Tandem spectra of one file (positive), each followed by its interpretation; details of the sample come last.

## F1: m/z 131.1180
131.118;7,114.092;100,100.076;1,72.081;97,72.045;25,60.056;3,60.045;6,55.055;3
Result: Composition C6H15N2O+; not identified further. Possibly formed in the source. Eluted at 0.7 min.
Peaks:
  60.045 C2H6NO+
  72.045 C3H6NO+
  72.081 C4H10N+
  114.092 C6H12NO+
  131.118 precursor

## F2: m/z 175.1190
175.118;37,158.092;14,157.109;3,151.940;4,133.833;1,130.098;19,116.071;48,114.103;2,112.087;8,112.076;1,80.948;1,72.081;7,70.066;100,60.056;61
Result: Arginine, C6H14N4O2, [M+H]+, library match (level 2). SMILES N=C(N)NCCCC(N)C(=O)O. Eluted at 0.7 min.
Peaks:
  70.066 C4H8N+
  72.081 C4H10N+
  112.087 C5H10N3+
  114.103 C5H12N3+
  116.071 C5H10NO2+ (piece *CCCC(N)C(=O)O)
  130.098 C5H12N3O+
  157.109 C6H13N4O+
  158.092 C6H12N3O2+
  175.118 precursor

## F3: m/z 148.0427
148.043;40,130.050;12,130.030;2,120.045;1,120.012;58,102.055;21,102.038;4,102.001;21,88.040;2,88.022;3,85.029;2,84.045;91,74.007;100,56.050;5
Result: Composition C5H10NO2S+; not identified further. Eluted at 0.8 min.
Peaks:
  56.050 C3H6N+
  74.007 C2H4NS+
  84.045 C4H6NO+
  102.001 C3H4NOS+
  102.038 C4H8NS+
  102.055 C4H8NO2+
  120.012 C3H6NO2S+
  148.043 precursor

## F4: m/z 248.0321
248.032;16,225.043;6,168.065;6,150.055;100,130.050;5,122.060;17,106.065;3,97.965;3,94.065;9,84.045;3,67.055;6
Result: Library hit: Pyridoxal 5'-phosphate; C8H10NO6P; [M+H]+; Cc1ncc(COP(=O)(O)O)c(C=O)c1O. Eluted at 0.9 min.
Peaks:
  67.055 C5H7+
  94.065 C6H8N+
  106.065 C7H8N+
  122.060 C7H8NO+
  150.055 C8H8NO2+ (piece *Cc1cnc(C)c(O)c1C=O)
  168.065 C8H10NO3+ (piece *OCc1cnc(C)c(O)c1C=O)
  248.032 precursor

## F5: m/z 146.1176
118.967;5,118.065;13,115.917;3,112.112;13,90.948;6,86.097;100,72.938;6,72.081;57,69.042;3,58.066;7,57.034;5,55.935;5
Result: Composition C7H16NO2+; not identified further. Eluted at 1.0 min.
Peaks:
  57.034 C3H5O+
  58.066 C3H8N+
  72.081 C4H10N+
  86.097 C5H12N+

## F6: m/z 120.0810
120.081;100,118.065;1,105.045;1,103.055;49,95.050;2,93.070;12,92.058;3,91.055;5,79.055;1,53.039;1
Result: Composition C8H10N+; not identified further. Eluted at 1.0 min.
Peaks:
  91.055 C7H7+
  93.070 C7H9+
  103.055 C8H7+
  120.081 precursor

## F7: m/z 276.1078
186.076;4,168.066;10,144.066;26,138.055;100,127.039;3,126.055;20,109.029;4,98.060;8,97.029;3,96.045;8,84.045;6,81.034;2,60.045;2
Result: Composition C11H18NO7+; not identified further. Eluted at 1.2 min.
Peaks:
  84.045 C4H6NO+
  96.045 C5H6NO+
  98.060 C5H8NO+
  126.055 C6H8NO2+
  138.055 C7H8NO2+
  144.066 C6H10NO3+
  168.066 C8H10NO3+
  186.076 C8H12NO4+

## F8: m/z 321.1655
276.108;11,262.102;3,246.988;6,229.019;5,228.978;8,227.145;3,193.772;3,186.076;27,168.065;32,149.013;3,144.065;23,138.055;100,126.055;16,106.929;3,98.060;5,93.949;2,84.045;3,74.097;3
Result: Composition C13H25N2O7+; not identified further. Class: Organooxygen compounds. Eluted at 1.2 min.
Peaks:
  98.060 C5H8NO+
  126.055 C6H8NO2+
  138.055 C7H8NO2+
  144.065 C6H10NO3+
  168.065 C8H10NO3+
  186.076 C8H12NO4+
  276.108 C11H18NO7+

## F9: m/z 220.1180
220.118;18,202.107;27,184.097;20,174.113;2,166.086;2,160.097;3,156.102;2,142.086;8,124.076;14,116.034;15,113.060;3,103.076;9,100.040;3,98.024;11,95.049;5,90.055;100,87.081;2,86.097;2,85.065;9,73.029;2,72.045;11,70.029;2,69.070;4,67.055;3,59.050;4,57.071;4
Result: Neutral formula C9H17NO5 ([M+H]+); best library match pantothenic acid, SMILES CC(C)(CO)C(O)C(=O)NCCC(=O)O. Eluted at 1.2 min.
Peaks:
  57.071 C4H9+
  59.050 C3H7O+
  67.055 C5H7+
  69.070 C5H9+
  70.029 C3H4NO+
  72.045 C3H6NO+
  73.029 C3H5O2+
  85.065 C5H9O+
  86.097 C5H12N+
  87.081 C5H11O+
  90.055 C3H8NO2+
  95.049 C6H7O+
  98.024 C4H4NO2+
  100.040 C4H6NO2+
  103.076 C5H11O2+ (piece *C(O)C(C)(C)CO)
  113.060 C6H9O2+
  116.034 C4H6NO3+ (piece *C(=O)NCCC(=O)O)
  124.076 C7H10NO+
  142.086 C7H12NO2+
  156.102 C8H14NO2+
  160.097 C7H14NO3+ (piece *CNC(=O)C(O)C(C)(C)CO)
  166.086 C9H12NO2+
  174.113 C8H16NO3+
  184.097 C9H14NO3+
  202.107 C9H16NO4+
  220.118 precursor

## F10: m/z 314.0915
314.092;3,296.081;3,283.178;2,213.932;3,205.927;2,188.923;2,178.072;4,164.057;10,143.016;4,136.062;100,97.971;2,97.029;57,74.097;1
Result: C11H15N5O4S, seen as [M+H]+. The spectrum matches 5'-Deoxy-5'-(methylsulfinyl)adenosine, CS(=O)CC1OC(n2cnc3c(N)ncnc32)C(O)C1O (MSI level 2). Eluted at 1.5 min.
Peaks:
  97.029 C5H5O2+
  136.062 C5H6N5+ protonated adenine
  143.016 C6H7O2S+
  164.057 C6H6N5O+
  178.072 C7H8N5O+
  314.092 precursor

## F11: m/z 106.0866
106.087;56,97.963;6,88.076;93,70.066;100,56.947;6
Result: Composition C4H12NO2+; not identified further. Eluted at 1.6 min.
Peaks:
  70.066 C4H8N+
  88.076 C4H10NO+
  106.087 precursor
Chance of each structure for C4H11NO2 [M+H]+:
  Diethanolamine, OCCNCCO, p=0.11
  1-[hydroxy(methyl)amino]propan-2-ol, CC(O)CN(C)O, p=0.11
  none of these, p=0.78

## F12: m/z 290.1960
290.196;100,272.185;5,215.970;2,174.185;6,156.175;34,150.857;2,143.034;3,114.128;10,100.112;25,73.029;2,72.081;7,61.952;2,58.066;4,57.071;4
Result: Likely formula C14H27NO5 ([M+H]+, ion C14H28NO5+). Eluted at 2.9 min.
Peaks:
  57.071 C4H9+
  58.066 C3H8N+
  72.081 C4H10N+
  73.029 C3H5O2+
  100.112 C6H14N+
  114.128 C7H16N+
  143.034 C6H7O4+
  156.175 C10H22N+
  174.185 C10H24NO+
  290.196 precursor

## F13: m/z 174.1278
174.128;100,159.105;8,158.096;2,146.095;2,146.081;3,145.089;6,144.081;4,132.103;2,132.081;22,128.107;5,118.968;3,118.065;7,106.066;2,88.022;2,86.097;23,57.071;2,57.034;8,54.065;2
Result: Composition C12H16N+; not identified further. Eluted at 3.0 min.
Peaks:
  57.071 C4H9+
  86.097 C5H12N+
  106.066 C7H8N+
  118.065 C8H8N+
  132.081 C9H10N+
  144.081 C10H10N+
  145.089 C10H11N+•
  158.096 C11H12N+
  159.105 C11H13N+•
  174.128 precursor
Chance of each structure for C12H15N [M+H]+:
  2,2,4-Trimethyl-1,2-dihydroquinoline, CC1=CC(C)(C)Nc2ccccc21, p=0.34
  none of these, p=0.66

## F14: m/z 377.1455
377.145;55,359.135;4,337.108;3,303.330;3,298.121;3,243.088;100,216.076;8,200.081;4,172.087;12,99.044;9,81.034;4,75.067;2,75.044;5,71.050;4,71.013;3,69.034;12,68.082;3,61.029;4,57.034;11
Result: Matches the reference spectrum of Riboflavin. Formula C17H20N4O6, ion [M+H]+, structure Cc1cc2nc3c(O)nc(=O)nc-3n(CC(O)C(O)C(O)CO)c2cc1C. Eluted at 3.3 min.
Peaks:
  57.034 C3H5O+
  61.029 C2H5O2+
  69.034 C4H5O+
  71.013 C3H3O2+
  71.050 C4H7O+
  75.044 C3H7O2+
  81.034 C5H5O+
  99.044 C5H7O2+
  172.087 C10H10N3+
  377.145 precursor

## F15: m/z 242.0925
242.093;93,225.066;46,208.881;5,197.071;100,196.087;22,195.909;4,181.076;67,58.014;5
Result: Likely formula C13H11N3O2 ([M+H]+, ion C13H12N3O2+). Eluted at 3.5 min.
Peaks:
  181.076 C12H9N2+
  196.087 C12H10N3+
  197.071 C12H9N2O+
  225.066 C13H9N2O2+
  242.093 precursor

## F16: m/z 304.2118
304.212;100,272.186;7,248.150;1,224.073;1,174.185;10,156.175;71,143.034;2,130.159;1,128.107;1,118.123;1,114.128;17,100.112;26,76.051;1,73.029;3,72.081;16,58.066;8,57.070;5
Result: Tentative composition C15H30NO5+. Eluted at 4.0 min.
Peaks:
  57.070 C4H9+
  58.066 C3H8N+
  72.081 C4H10N+
  73.029 C3H5O2+
  100.112 C6H14N+
  114.128 C7H16N+
  156.175 C10H22N+
  174.185 C10H24NO+
  272.186 C14H26NO4+
  304.212 precursor

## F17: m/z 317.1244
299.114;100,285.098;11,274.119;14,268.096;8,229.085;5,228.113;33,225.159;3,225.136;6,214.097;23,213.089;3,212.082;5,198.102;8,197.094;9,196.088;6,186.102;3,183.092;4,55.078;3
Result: Likely formula C15H16N4O4 ([M+H]+, ion C15H17N4O4+). Eluted at 4.3 min.
Peaks:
  196.088 C12H10N3+
  198.102 C12H12N3+
  212.082 C12H10N3O+
  214.097 C12H12N3O+
  228.113 C13H14N3O+
  274.119 C14H16N3O3+
  285.098 C14H13N4O3+
  299.114 C15H15N4O3+

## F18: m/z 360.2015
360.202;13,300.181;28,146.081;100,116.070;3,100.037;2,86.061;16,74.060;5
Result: Composition C17H30NO7+; not identified further. Eluted at 4.3 min.
Peaks:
  74.060 C3H8NO+
  86.061 C4H8NO+
  146.081 C6H12NO3+
  300.181 C15H26NO5+
  360.202 precursor

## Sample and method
Species: Escherichia coli
Instrument: Q Exactive HF
Preparation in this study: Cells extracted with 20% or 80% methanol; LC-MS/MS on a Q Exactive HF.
Sample: genotype: wild type; extract: 80% methanol
Study: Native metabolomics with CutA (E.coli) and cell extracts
Keywords: Native metabolomics, CutA
